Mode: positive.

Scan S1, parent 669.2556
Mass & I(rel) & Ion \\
116.0703 & 112 & C5H10NO2+ \\
213.0693 & 246 &  \\
213.0874 & 90 &  \\
213.1234 & 999 & C10H17N2O3+ \\
241.0644 & 79 &  \\
312.1558 & 54 & C14H22N3O5+ \\
Interpretation: Ion C28H41N6O11S+, likely [M+H]+ of C28H40N6O11S; structure open. Retention time: 243 s.

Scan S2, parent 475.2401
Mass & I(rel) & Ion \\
86.0961 & 207 & C5H12N+ \\
88.0389 & 44 & C3H6NO2+ \\
132.1018 & 97 & C6H14NO2+ \\
141.1017 & 57 & C7H13N2O+ \\
156.1017 & 46 & C8H14NO2+ \\
183.1122 & 49 & C9H15N2O2+ \\
201.1231 & 999 & C9H17N2O3+ \\
212.0919 & 51 & C10H14NO4+ \\
229.1185 & 169 & C10H17N2O4+ \\
247.1289 & 230 & C10H19N2O5+ \\
344.1461 & 48 &  \\
Interpretation: Ion C20H35N4O9+, likely [M+H]+ of C20H34N4O9; structure open. Retention time: 245 s.

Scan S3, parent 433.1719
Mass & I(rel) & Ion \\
84.0445 & 115 & C4H6NO+ \\
100.0391 & 125 & C4H6NO2+ \\
102.0548 & 224 & C4H8NO2+ \\
119.1200 & 53 &  \\
130.0499 & 78 & C5H8NO3+ \\
130.0648 & 80 & C9H8N+ \\
146.0596 & 101 & C9H8NO+ \\
159.0914 & 351 & C10H11N2+ \\
188.0707 & 999 & C11H10NO2+ \\
205.0975 & 270 & C11H13N2O2+ \\
245.1150 & 55 &  \\
270.1260 & 71 &  \\
Interpretation: Ion C20H25N4O7+, likely [M+H]+ of C20H24N4O7; structure open. Retention time: 245 s.
Structure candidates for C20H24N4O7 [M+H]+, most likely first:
- CC(=O)NCC(=O)NC(CCC(=O)O)C(=O)NC(Cc1c[nH]c2ccccc12)C(=O)O (in silico) (0.16)
- other (0.84)

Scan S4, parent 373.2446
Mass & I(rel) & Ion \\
86.0962 & 999 & C5H12N+ \\
132.1019 & 114 & C6H14NO2+ \\
143.1179 & 192 & C7H15N2O+ \\
157.1335 & 688 & C8H17N2O+ \\
171.1129 & 41 & C8H15N2O2+ \\
185.1288 & 119 & C9H17N2O2+ \\
189.1234 & 155 & C8H17N2O3+ \\
Interpretation: Ion C17H33N4O5+, likely [M+H]+ of C17H32N4O5; structure open. Retention time: 248 s.

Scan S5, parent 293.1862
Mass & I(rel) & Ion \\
100.0392 & 169 & C4H6NO2+ \\
114.0550 & 60 & C5H8NO2+ \\
134.0964 & 999 & C9H12N+ \\
142.0500 & 59 & C6H8NO3+ \\
160.0605 & 141 &  \\
Interpretation: Best ion formula, uncertain: C16H25N2O3+. Retention time: 249 s.

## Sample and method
Species: Amycolatopsis japonicum
Mass spectrometer: Orbitrap ID-X
Preparation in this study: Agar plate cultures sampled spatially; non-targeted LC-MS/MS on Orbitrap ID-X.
Run details: setting: agar plate
Title: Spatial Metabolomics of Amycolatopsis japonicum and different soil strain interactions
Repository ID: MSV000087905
